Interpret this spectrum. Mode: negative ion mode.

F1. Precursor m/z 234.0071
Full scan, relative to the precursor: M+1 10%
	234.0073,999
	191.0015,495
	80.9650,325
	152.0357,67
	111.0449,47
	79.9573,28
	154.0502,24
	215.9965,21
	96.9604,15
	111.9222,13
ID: Formula only (level 4): ion C7H8NO6S-; adduct uncertain. It comes off at 64 s. CE 30.
Peak formulas, by exact mass: 234.0073 = C7H8NO6S- (precursor); 215.9965 = C7H6NO5S- (loss of H2O); 191.0015 = C6H7O5S- (loss of HNCO); 154.0502 = C7H8NO3- (loss of SO3); 152.0357 = C7H6NO3- (loss of H2O3S); 111.0449 = C6H7O2-; 80.9650 = HO3S-

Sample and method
Source: Mus musculus
Instrument: Thermo Orbitrap Exploris 120
This injection: treatment: sodium fluoride (gavage); dose: 12 mg/kg; time: 8 weeks; strain: C57BL/6J; extract: 80% methanol-water; material: ileal contents
Project: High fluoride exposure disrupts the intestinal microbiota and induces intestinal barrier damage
